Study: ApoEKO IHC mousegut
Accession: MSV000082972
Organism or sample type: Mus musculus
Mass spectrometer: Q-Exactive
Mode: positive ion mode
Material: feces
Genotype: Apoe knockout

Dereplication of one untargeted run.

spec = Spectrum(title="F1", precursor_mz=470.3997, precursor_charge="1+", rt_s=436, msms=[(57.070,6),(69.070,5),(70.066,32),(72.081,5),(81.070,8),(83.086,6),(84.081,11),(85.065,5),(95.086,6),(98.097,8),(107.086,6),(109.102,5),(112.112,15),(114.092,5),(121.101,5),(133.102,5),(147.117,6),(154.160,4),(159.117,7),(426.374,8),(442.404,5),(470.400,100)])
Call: Ion formula probably C31H52NO2+.
Peak assignments: 470.400 = C31H52NO2+ (precursor); 426.374 = C29H48NO+ loss of C2H4O; 159.117 = C12H15+; 154.160 = C10H20N+; 147.117 = C11H15+; 133.102 = C10H13+; 121.101 = C9H13+; 114.092 = C6H12NO+; 112.112 = C7H14N+; 109.102 = C8H13+; 107.086 = C8H11+; 98.097 = C6H12N+; 95.086 = C7H11+; 85.065 = C5H9O+; 84.081 = C5H10N+; 83.086 = C6H11+; 81.070 = C6H9+; 72.081 = C4H10N+; 70.066 = C4H8N+; 69.070 = C5H9+; 57.070 = C4H9+

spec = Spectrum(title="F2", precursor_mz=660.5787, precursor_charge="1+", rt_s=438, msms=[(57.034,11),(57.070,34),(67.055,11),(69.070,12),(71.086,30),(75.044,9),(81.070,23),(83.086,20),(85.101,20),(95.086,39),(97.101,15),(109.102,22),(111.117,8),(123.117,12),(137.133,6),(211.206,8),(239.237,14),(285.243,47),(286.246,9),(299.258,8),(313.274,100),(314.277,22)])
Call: C38H78NO7+; most likely C38H74O7 as [M+NH4]+. No structure assigned. Class: Glycerolipids.
Candidates for C38H74O7 [M+NH4]+, with the chance of each: CCCCCCCCCCCCCCCC(=O)OCC(O)COCC(O)COC(=O)CCCCCCCCCCCCCCC (in silico): 9%; CCCCCCCCCCCCCCCC(=O)OCC(CO)OC(CO)COC(=O)CCCCCCCCCCCCCCC: 6%; CC(C)CCCCCCCCCCCCC(=O)OCC(O)COCC(O)COC(=O)CCCCCCCCCCCCC(C)C: 5%; CCCCCCCCCCCCCCCC(=O)OCC(COCC(O)CO)OC(=O)CCCCCCCCCCCCCCC (in silico): 3%; other: 77%
Peak assignments: 313.274 = C19H37O3+; 299.258 = C18H35O3+; 285.243 = C17H33O3+; 239.237 = C16H31O+; 211.206 = C14H27O+; 137.133 = C10H17+; 123.117 = C9H15+; 111.117 = C8H15+; 109.102 = C8H13+; 97.101 = C7H13+; 95.086 = C7H11+; 85.101 = C6H13+; 83.086 = C6H11+; 81.070 = C6H9+; 75.044 = C3H7O2+; 71.086 = C5H11+; 69.070 = C5H9+; 67.055 = C5H7+; 57.070 = C4H9+; 57.034 = C3H5O+

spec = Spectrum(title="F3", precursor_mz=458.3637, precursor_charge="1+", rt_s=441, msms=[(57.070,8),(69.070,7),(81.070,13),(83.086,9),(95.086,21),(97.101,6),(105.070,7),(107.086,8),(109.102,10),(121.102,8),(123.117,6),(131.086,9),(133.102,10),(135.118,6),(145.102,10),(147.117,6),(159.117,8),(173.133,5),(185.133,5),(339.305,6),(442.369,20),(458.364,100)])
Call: The ion is C29H48NO3+.
Peak assignments: 458.364 = C29H48NO3+ (precursor); 339.305 = C25H39+; 185.133 = C14H17+; 173.133 = C13H17+; 159.117 = C12H15+; 147.117 = C11H15+; 145.102 = C11H13+; 135.118 = C10H15+; 133.102 = C10H13+; 131.086 = C10H11+; 123.117 = C9H15+; 121.102 = C9H13+; 109.102 = C8H13+; 107.086 = C8H11+; 105.070 = C8H9+; 97.101 = C7H13+; 95.086 = C7H11+; 83.086 = C6H11+; 81.070 = C6H9+; 69.070 = C5H9+; 57.070 = C4H9+

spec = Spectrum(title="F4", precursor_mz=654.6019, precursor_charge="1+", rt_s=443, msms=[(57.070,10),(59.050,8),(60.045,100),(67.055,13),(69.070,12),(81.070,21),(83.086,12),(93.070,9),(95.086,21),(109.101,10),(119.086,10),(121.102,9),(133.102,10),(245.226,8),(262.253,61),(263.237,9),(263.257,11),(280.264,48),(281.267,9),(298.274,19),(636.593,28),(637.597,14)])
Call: The ion is C40H80NO5+. Class: Sphingolipids.
Peak assignments: 636.593 = C40H78NO4+ loss of H2O; 298.274 = C18H36NO2+; 280.264 = C18H34NO+; 263.237 = C18H31O+; 262.253 = C18H32N+; 245.226 = C18H29+; 133.102 = C10H13+; 121.102 = C9H13+; 119.086 = C9H11+; 109.101 = C8H13+; 95.086 = C7H11+; 93.070 = C7H9+; 83.086 = C6H11+; 81.070 = C6H9+; 69.070 = C5H9+; 67.055 = C5H7+; 60.045 = C2H6NO+; 59.050 = C3H7O+; 57.070 = C4H9+

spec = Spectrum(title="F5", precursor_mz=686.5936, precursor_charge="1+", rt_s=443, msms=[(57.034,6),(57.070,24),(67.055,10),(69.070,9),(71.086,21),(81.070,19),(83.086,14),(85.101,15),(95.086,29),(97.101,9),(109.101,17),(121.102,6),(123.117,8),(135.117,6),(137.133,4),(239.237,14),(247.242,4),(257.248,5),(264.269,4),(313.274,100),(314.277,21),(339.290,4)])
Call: Ion formula probably C40H80NO7+.
Peak assignments: 313.274 = C19H37O3+; 264.269 = C18H34N+; 257.248 = C16H33O2+; 247.242 = C18H31+; 239.237 = C16H31O+; 135.117 = C10H15+; 123.117 = C9H15+; 121.102 = C9H13+; 109.101 = C8H13+; 97.101 = C7H13+; 95.086 = C7H11+; 85.101 = C6H13+; 83.086 = C6H11+; 81.070 = C6H9+; 71.086 = C5H11+; 69.070 = C5H9+; 67.055 = C5H7+; 57.070 = C4H9+; 57.034 = C3H5O+

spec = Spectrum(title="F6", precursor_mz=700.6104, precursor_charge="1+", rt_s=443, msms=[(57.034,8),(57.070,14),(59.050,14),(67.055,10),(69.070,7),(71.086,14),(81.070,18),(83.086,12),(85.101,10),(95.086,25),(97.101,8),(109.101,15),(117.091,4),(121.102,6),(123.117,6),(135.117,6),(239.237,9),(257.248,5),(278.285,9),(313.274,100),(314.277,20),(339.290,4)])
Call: Ion formula probably C41H82NO7+.
Peak assignments: 313.274 = C19H37O3+; 278.285 = C19H36N+; 257.248 = C16H33O2+; 239.237 = C16H31O+; 135.117 = C10H15+; 123.117 = C9H15+; 121.102 = C9H13+; 117.091 = C6H13O2+; 109.101 = C8H13+; 97.101 = C7H13+; 95.086 = C7H11+; 85.101 = C6H13+; 83.086 = C6H11+; 81.070 = C6H9+; 71.086 = C5H11+; 69.070 = C5H9+; 67.055 = C5H7+; 59.050 = C3H7O+; 57.070 = C4H9+; 57.034 = C3H5O+

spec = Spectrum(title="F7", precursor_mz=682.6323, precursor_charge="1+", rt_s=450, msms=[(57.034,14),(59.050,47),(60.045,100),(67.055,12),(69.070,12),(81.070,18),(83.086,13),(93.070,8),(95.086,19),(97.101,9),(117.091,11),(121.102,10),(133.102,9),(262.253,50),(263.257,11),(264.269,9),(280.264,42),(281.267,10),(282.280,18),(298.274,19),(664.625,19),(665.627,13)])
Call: C42H84NO5+; most likely C42H83NO5 as [M+H]+. No structure assigned. Class: Sphingolipids.
Peak assignments: 664.625 = C42H82NO4+ loss of H2O; 298.274 = C18H36NO2+; 282.280 = C18H36NO+; 280.264 = C18H34NO+; 264.269 = C18H34N+; 262.253 = C18H32N+; 133.102 = C10H13+; 121.102 = C9H13+; 117.091 = C6H13O2+; 97.101 = C7H13+; 95.086 = C7H11+; 93.070 = C7H9+; 83.086 = C6H11+; 81.070 = C6H9+; 69.070 = C5H9+; 67.055 = C5H7+; 60.045 = C2H6NO+; 59.050 = C3H7O+; 57.034 = C3H5O+

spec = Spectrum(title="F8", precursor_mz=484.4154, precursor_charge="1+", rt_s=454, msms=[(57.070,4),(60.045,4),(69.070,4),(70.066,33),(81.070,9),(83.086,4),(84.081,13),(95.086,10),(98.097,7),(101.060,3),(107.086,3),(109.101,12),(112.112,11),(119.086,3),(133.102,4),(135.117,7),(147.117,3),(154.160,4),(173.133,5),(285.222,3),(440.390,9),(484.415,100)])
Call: The ion is C32H54NO2+.
Peak assignments: 484.415 = C32H54NO2+ (precursor); 440.390 = C30H50NO+ loss of C2H4O; 285.222 = C20H29O+; 173.133 = C13H17+; 154.160 = C10H20N+; 147.117 = C11H15+; 135.117 = C10H15+; 133.102 = C10H13+; 119.086 = C9H11+; 112.112 = C7H14N+; 109.101 = C8H13+; 107.086 = C8H11+; 101.060 = C5H9O2+; 98.097 = C6H12N+; 95.086 = C7H11+; 84.081 = C5H10N+; 83.086 = C6H11+; 81.070 = C6H9+; 70.066 = C4H8N+; 69.070 = C5H9+; 60.045 = C2H6NO+; 57.070 = C4H9+

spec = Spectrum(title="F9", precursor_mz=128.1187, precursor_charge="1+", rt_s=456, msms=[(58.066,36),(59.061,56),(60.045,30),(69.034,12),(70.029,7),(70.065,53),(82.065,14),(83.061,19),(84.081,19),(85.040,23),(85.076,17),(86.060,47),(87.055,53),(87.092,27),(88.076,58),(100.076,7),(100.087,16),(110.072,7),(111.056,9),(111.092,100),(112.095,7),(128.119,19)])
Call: The ion is C6H14N3+. This ion alone may not settle the call.
Peak assignments: 128.119 = C6H14N3+ (precursor); 111.092 = C6H11N2+ loss of NH3; 100.087 = C4H10N3+ loss of C2H4; 87.092 = C4H11N2+ loss of C2H3N; 85.076 = C4H9N2+ loss of C2H5N; 84.081 = C5H10N+ loss of CH4N2; 83.061 = C4H7N2+ loss of C2H7N; 82.065 = C5H8N+ loss of CH6N2; 70.065 = C4H8N+ loss of C2H6N2; 59.061 = C2H7N2+ loss of C4H7N; 58.066 = C3H8N+ loss of C3H6N2

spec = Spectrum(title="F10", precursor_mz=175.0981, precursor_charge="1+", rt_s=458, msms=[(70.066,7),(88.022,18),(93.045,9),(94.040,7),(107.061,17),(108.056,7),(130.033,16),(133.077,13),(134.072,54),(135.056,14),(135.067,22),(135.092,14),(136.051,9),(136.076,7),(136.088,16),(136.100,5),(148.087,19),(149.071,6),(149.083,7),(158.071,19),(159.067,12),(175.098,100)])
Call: The ion is C9H11N4+.
Peak assignments: 175.098 = C9H11N4+ (precursor); 159.067 = C8H7N4+ loss of CH4; 158.071 = C9H8N3+ loss of NH3; 149.083 = C7H9N4+ loss of C2H2; 148.087 = C8H10N3+ loss of HCN; 136.088 = C7H10N3+ loss of C2HN; 136.076 = C6H8N4+•; 135.092 = C8H11N2+ loss of CN2; 135.067 = C6H7N4+ loss of C3H4; 134.072 = C7H8N3+ loss of C2H3N; 133.077 = C8H9N2+ loss of CH2N2; 108.056 = C5H6N3+ loss of C4H5N; 107.061 = C6H7N2+ loss of C3H4N2; 94.040 = C4H4N3+ loss of C5H7N; 93.045 = C5H5N2+ loss of C4H6N2; 70.066 = C4H8N+

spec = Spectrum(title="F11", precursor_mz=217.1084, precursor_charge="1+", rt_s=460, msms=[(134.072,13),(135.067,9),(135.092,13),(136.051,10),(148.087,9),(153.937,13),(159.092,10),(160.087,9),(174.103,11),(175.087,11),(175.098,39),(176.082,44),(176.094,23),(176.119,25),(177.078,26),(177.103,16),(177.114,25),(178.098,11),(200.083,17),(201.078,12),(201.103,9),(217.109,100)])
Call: Ion formula probably C11H13N4O+. This ion alone may not settle the call.
Peak assignments: 217.109 = C11H13N4O+ (precursor); 201.078 = C10H9N4O+ loss of CH4; 200.083 = C11H10N3O+ loss of NH3; 178.098 = C9H12N3O+ loss of C2HN; 177.103 = C10H13N2O+ loss of CN2; 177.078 = C8H9N4O+ loss of C3H4; 176.082 = C9H10N3O+ loss of C2H3N; 175.098 = C9H11N4+ loss of C2H2O; 175.087 = C10H11N2O+ loss of CH2N2; 174.103 = C10H12N3+ loss of HNCO; 160.087 = C9H10N3+ loss of C2H3NO; 159.092 = C10H11N2+ loss of CH2N2O; 148.087 = C8H10N3+ loss of C3H3NO; 136.051 = C6H6N3O+ loss of C5H7N; 135.092 = C8H11N2+ loss of C3H2N2O; 135.067 = C6H7N4+ loss of C5H6O; 134.072 = C7H8N3+ loss of C4H5NO

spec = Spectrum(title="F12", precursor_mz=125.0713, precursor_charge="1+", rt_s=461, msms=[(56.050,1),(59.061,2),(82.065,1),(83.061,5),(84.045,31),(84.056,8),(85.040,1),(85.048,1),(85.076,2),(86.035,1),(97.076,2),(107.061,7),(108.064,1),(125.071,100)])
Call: The ion is C6H9N2O+. Class: Diazines.
Peak assignments: 125.071 = C6H9N2O+ (precursor); 107.061 = C6H7N2+ loss of H2O; 97.076 = C5H9N2+ loss of CO; 84.045 = C4H6NO+ loss of C2H3N; 83.061 = C4H7N2+ loss of C2H2O; 59.061 = C2H7N2+ loss of C4H2O; 56.050 = C3H6N+ loss of C3H3NO

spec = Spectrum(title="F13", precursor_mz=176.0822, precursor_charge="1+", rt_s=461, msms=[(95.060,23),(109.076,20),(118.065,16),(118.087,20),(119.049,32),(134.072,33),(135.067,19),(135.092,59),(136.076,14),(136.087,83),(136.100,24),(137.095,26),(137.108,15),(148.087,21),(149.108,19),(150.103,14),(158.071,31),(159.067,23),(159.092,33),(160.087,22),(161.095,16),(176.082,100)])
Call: The ion is C9H10N3O+.
Peak assignments: 176.082 = C9H10N3O+ (precursor); 158.071 = C9H8N3+ loss of H2O; 148.087 = C8H10N3+ loss of CO; 136.076 = C8H10NO+ loss of CN2; 134.072 = C7H8N3+ loss of C2H2O; 119.049 = C8H7O+ loss of CH3N3; 118.065 = C8H8N+ loss of CH2N2O; 109.076 = C6H9N2+ loss of C3HNO; 95.060 = C5H7N2+ loss of C4H3NO

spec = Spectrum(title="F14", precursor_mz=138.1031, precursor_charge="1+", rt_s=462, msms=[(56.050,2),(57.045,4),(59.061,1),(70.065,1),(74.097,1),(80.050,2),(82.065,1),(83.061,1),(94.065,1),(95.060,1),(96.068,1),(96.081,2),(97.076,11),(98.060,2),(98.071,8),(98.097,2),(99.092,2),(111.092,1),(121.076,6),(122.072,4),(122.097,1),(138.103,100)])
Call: The ion is C7H12N3+.
Peak assignments: 138.103 = C7H12N3+ (precursor); 122.072 = C6H8N3+ loss of CH4; 121.076 = C7H9N2+ loss of NH3; 111.092 = C6H11N2+ loss of HCN; 99.092 = C5H11N2+ loss of C2HN; 98.097 = C6H12N+ loss of CN2; 98.071 = C4H8N3+ loss of C3H4; 97.076 = C5H9N2+ loss of C2H3N; 96.081 = C6H10N+ loss of CH2N2; 95.060 = C5H7N2+ loss of C2H5N; 94.065 = C6H8N+ loss of CH4N2; 83.061 = C4H7N2+ loss of C3H5N; 82.065 = C5H8N+ loss of C2H4N2; 80.050 = C5H6N+ loss of C2H6N2; 70.065 = C4H8N+ loss of C3H4N2; 59.061 = C2H7N2+ loss of C5H5N; 57.045 = C2H5N2+ loss of C5H7N; 56.050 = C3H6N+ loss of C4H6N2

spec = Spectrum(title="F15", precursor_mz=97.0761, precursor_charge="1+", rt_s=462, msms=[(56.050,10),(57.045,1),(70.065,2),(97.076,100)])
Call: The ion is C5H9N2+. Class: Azoles.
Peak assignments: 97.076 = C5H9N2+ (precursor); 70.065 = C4H8N+ loss of HCN; 57.045 = C2H5N2+ loss of C3H4; 56.050 = C3H6N+ loss of C2H3N
